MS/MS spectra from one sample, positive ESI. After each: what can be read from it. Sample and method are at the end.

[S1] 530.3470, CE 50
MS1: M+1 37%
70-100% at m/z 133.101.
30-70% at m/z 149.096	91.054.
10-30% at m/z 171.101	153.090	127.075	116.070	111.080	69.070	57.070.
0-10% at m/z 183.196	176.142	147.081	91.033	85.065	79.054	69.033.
Ion formula C31H48NO6+; adduct and structure open. Class: Benzene and substituted derivatives. Confidence 0.97. RT 0.7 min.
Peak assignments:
  57.070: C4H9+
  69.033: C4H5O+
  69.070: C5H9+
  79.054: C6H7+
  85.065: C5H9O+
  91.054: C7H7+
  111.080: C7H11O+
  127.075: C7H11O2+
  133.101: C10H13+
  147.081: C10H11O+
  149.096: C10H13O+
  153.090: C9H13O2+
  171.101: C9H15O3+

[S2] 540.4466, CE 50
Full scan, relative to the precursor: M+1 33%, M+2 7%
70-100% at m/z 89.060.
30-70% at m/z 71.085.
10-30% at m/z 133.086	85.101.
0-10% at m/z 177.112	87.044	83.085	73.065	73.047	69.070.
C28H62NO8+; most likely C28H58O8 as [M+NH4]+. No structure assigned. Class: Organooxygen compounds. Confidence 0.95. RT 0.7 min.
Ranked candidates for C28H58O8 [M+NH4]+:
  CCCCCCCCCCCCCCOCCOCCOCCOCCOCCOCCOCCO: 0.48
  none of these: 0.52
Peak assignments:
  69.070: C5H9+
  71.085: C5H11+
  85.101: C6H13+
  87.044: C4H7O2+

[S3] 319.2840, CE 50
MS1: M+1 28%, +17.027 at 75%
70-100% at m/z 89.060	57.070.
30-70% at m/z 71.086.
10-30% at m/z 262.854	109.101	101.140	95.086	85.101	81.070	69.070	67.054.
Level 3: C18H38O4 | [M+H]+ | Triethylene Glycol Monododecyl Ether or isomer | CCCCCCCCCCCCOCCOCCOCCO Chain, branch and double-bond positions are not determined. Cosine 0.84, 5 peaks. RT 0.8 min.
Peak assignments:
  57.070: C4H9+
  69.070: C5H9+
  71.086: C5H11+
  85.101: C6H13+

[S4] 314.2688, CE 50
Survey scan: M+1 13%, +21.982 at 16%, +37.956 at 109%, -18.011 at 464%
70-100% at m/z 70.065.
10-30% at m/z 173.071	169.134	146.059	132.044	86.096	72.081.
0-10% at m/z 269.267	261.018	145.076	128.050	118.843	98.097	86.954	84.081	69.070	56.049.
Ion formula C18H36NO3+; adduct and structure open. Confidence 0.97. RT 0.8 min.
Peak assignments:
  56.049: C3H6N+
  69.070: C5H9+
  70.065: C4H8N+
  72.081: C4H10N+
  84.081: C5H10N+
  86.096: C5H12N+
  98.097: C6H12N+

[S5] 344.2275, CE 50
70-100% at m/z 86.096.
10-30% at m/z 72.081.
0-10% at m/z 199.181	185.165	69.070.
Ion formula C14H34NO8+; adduct and structure open. This ion alone may not settle the call. Confidence 0.94. RT 1.5 min.
Peak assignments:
  69.070: C5H9+

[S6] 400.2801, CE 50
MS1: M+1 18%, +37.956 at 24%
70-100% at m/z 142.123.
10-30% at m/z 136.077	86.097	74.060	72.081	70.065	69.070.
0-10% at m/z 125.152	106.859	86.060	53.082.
Level 4: C20H37N3O5 | [M+H]+. RT 1.5 min.
Peak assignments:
  69.070: C5H9+
  70.065: C4H8N+
  72.081: C4H10N+
  74.060: C3H8NO+
  86.060: C4H8NO+
  86.097: C5H12N+
  142.123: C8H16NO+

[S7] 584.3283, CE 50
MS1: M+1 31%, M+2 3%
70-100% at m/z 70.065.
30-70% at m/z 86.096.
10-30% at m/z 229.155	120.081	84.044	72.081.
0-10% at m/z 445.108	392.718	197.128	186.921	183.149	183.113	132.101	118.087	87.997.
Ion C27H46N5O9+; neutral C27H45N5O9, RDBE 8; structure open. RT 1.7 min.
Peak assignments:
  70.065: C4H8N+
  72.081: C4H10N+
  84.044: C4H6NO+
  86.096: C5H12N+
  118.087: C5H12NO2+
  120.081: C8H10N+
  132.101: C6H14NO2+
  183.113: C9H15N2O2+
  183.149: C10H19N2O+
  197.128: C10H17N2O2+
  229.155: C11H21N2O3+

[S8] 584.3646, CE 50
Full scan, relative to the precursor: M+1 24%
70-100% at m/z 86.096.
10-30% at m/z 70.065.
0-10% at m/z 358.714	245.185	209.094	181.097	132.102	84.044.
Ion formula probably C28H50N5O8+. Confidence 0.59. RT 1.9 min.
Peak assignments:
  70.065: C4H8N+
  86.096: C5H12N+
  181.097: C9H13N2O2+
  245.185: C12H25N2O3+

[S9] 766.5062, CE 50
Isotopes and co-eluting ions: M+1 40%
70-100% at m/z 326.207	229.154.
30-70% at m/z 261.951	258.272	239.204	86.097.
No confident match or formula. RT 2.7 min.

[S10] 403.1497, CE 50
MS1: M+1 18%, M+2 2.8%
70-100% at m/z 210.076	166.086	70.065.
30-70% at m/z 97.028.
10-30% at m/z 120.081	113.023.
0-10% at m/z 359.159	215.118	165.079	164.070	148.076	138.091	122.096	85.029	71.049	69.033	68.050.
Ion formula probably C20H23N2O7+. Confidence 0.74. RT 3.5 min.
Peak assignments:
  68.050: C4H6N+
  69.033: C4H5O+
  70.065: C4H8N+
  85.029: C4H5O2+
  97.028: C5H5O2+
  113.023: C5H5O3+
  120.081: C8H10N+
  122.096: C8H12N+
  138.091: C8H12NO+
  148.076: C9H10NO+
  164.070: C9H10NO2+
  166.086: C9H12NO2+
  210.076: C10H12NO4+
  359.159: C19H23N2O5+ (CO2 lost)

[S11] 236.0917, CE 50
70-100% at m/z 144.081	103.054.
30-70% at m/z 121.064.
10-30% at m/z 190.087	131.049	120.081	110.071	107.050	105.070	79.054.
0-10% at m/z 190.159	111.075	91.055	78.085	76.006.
C12H14NO4+; most likely C12H13NO4 as [M+H]+. No structure assigned. Confidence 0.87. RT 4.8 min.
Ranked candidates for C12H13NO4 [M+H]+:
  CC(=NC(Cc1ccccc1)C(=O)O)C(=O)O (in silico): 0.09
  2-(2-carboxyethylideneamino)-3-phenylpropanoic acid, O=C(O)CC=NC(Cc1ccccc1)C(=O)O: 0.04
  2-(2-oxopropanoylamino)-3-phenylpropanoic acid, CC(=O)C(=O)NC(Cc1ccccc1)C(=O)O: 0.03
  none of these: 0.84
Peak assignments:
  79.054: C6H7+
  91.055: C7H7+
  103.054: C8H7+
  105.070: C8H9+
  107.050: C7H7O+
  120.081: C8H10N+
  121.064: C8H9O+
  131.049: C9H7O+
  144.081: C10H10N+ (C2H4O4 lost)
  190.087: C11H12NO2+ (CH2O2 lost)

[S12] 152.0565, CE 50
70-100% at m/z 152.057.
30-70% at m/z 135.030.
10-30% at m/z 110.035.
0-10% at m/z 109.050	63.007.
Ion formula C5H6N5O+; adduct and structure open. Confidence 1.00. RT 4.8 min.
Peak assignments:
  109.050: C4H5N4+ (HNCO lost)
  110.035: C4H4N3O+ (CH2N2 lost)
  135.030: C5H3N4O+ (NH3 lost)
  152.057: C5H6N5O+ (precursor)

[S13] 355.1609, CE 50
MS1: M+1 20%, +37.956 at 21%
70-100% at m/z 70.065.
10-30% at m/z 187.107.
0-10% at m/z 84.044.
C15H23N4O6+; most likely C15H22N4O6 as [M+H]+. No structure assigned. Confidence 0.88. RT 6.0 min.
Ranked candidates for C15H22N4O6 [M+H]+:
  CC(NC(=O)C1CCCN1C(=O)CNC(=O)C1CCC(=O)N1)C(=O)O (in silico): 0.14
  Pglu-glu-pro-amide, NC(=O)C1CCCN1C(=O)C(CCC(=O)O)NC(=O)C1CCC(=O)N1: 0.04
  none of these: 0.82
Peak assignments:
  70.065: C4H8N+
  84.044: C4H6NO+
  187.107: C8H15N2O3+

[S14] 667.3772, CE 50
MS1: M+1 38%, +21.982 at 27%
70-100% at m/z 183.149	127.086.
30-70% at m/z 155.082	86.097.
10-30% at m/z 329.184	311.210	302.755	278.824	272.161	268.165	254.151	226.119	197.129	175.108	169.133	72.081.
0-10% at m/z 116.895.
Ion formula C30H51N8O9+; adduct and structure open. Confidence 0.94. RT 6.1 min.
Peak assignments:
  72.081: C4H10N+
  86.097: C5H12N+
  127.086: C6H11N2O+
  155.082: C7H11N2O2+
  169.133: C9H17N2O+
  175.108: C7H15N2O3+
  183.149: C10H19N2O+
  197.129: C10H17N2O2+
  226.119: C10H16N3O3+
  268.165: C13H22N3O3+

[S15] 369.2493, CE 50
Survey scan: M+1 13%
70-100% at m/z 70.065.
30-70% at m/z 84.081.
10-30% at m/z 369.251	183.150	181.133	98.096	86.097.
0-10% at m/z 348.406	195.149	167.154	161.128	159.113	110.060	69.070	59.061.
Ion formula probably C18H33N4O4+. Confidence 0.65. RT 6.3 min.
Peak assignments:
  69.070: C5H9+
  70.065: C4H8N+
  84.081: C5H10N+
  86.097: C5H12N+
  98.096: C6H12N+
  110.060: C6H8NO+
  159.113: C7H15N2O2+
  161.128: C7H17N2O2+
  167.154: C10H19N2+
  181.133: C10H17N2O+
  183.150: C10H19N2O+
  195.149: C11H19N2O+
  369.251: C18H33N4O4+ (precursor)

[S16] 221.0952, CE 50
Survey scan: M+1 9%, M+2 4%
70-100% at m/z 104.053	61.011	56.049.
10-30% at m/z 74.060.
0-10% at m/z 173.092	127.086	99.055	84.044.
C8H17N2O3S+; most likely C8H16N2O3S as [M+H]+. No structure assigned. Confidence 1.00. RT 7.1 min.
Ranked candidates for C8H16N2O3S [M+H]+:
  H-Met-Ala-OH, CSCCC(N)C(=O)NC(C)C(=O)O: 0.43
  Alanyl-methionine, CSCCC(NC(=O)C(C)N)C(=O)O: 0.21
  none of these: 0.36
Peak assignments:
  56.049: C3H6N+
  61.011: C2H5S+
  74.060: C3H8NO+
  99.055: C4H7N2O+
  104.053: C4H10NS+
  173.092: C7H13N2O3+ (CH4S lost)

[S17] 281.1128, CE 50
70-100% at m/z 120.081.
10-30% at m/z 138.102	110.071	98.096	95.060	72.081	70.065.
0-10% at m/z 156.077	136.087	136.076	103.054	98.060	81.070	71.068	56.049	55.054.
C13H17N2O5+; most likely C13H16N2O5 as [M+H]+. No structure assigned. Confidence 0.99. RT 7.4 min.
Ranked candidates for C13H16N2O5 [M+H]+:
  H-phe-asp-oh, NC(Cc1ccccc1)C(=O)NC(CC(=O)O)C(=O)O: 0.47
  none of these: 0.53
Peak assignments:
  55.054: C4H7+
  70.065: C4H8N+
  72.081: C4H10N+
  81.070: C6H9+
  95.060: C5H7N2+
  98.060: C5H8NO+
  98.096: C6H12N+
  103.054: C8H7+
  120.081: C8H10N+

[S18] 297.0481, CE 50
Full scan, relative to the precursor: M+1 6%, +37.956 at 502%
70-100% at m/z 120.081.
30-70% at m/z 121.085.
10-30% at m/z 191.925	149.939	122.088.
Ion formula C10H14KN2O6+; adduct and structure open. This ion alone may not settle the call. Confidence 0.97. RT 7.6 min.
Peak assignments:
  120.081: C8H10N+

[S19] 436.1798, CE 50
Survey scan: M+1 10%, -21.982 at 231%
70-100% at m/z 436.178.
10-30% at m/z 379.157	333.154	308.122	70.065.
C17H27N5NaO7+; most likely C17H27N5O7 as [M+Na]+. No structure assigned. Class: Polypeptides. Confidence 0.92. RT 8.7 min.
Ranked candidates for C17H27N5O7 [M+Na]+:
  CC(=O)NC(C)C(=O)N1CCCC1C(=O)NCC(=O)NC(C)C(=O)NCC(=O)O (in silico): 0.14
  none of these: 0.86
Peak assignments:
  70.065: C4H8N+
  308.122: C12H19N3NaO5+
  379.157: C15H24N4NaO6+ (C2H3NO lost)
  436.178: C17H27N5NaO7+ (precursor)

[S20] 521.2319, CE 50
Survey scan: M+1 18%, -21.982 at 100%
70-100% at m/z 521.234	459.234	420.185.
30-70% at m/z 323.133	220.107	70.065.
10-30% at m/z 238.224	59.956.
C21H34N6NaO8+; most likely C21H34N6O8 as [M+Na]+. No structure assigned. This ion alone may not settle the call. Confidence 0.91. RT 8.7 min.
Peak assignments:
  70.065: C4H8N+
  220.107: C11H14N3O2+
  323.133: C14H22NNaO6+•
  420.185: C17H27N5NaO6+
  521.234: C21H34N6NaO8+ (precursor)

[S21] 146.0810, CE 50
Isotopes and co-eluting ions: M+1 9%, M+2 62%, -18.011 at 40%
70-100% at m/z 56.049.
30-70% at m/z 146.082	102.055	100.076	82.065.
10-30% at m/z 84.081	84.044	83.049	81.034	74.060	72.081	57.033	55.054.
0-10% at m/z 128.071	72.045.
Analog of threonine (CC(O)C(N)C(=O)O); mass difference +26.0157, +C2H2. Ion C6H12NO3+, neutral C6H11NO3. The formula is firmer than the structure. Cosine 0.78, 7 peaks. RT 9.2 min.
Peak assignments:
  56.049: C3H6N+ (C3H6O3 lost)
  57.033: C3H5O+ (C3H7NO2 lost)
  72.045: C3H6NO+ (C3H6O2 lost)
  74.060: C3H8NO+ (C3H4O2 lost)
  82.065: C5H8N+ (CH2O2 + H2O lost)
  83.049: C5H7O+ (CH5NO2 lost)
  84.044: C4H6NO+ (C2H6O2 lost)
  84.081: C5H10N+ (CH2O3 lost)
  100.076: C5H10NO+ (CH2O2 lost)
  102.055: C4H8NO2+ (C2H4O lost)
  128.071: C6H10NO2+ (H2O lost)
  146.082: C6H12NO3+ (precursor)

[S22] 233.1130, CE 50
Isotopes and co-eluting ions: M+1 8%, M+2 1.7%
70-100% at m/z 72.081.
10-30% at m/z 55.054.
C9H17N2O5+; most likely C9H16N2O5 as [M+H]+. No structure assigned. Confidence 1.00. RT 10.0 min.
Ranked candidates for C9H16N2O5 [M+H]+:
  H-val-asp-oh, CC(C)C(N)C(=O)NC(CC(=O)O)C(=O)O: 0.46
  none of these: 0.54
Peak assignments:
  55.054: C4H7+
  72.081: C4H10N+

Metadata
Sample origin: Escherichia coli
Mass spectrometer: Thermo Orbitrap Exploris 240
Material: culture supernatant
Time: 0 h
Strain: clinical isolate
Treatment: untreated growth control
Project: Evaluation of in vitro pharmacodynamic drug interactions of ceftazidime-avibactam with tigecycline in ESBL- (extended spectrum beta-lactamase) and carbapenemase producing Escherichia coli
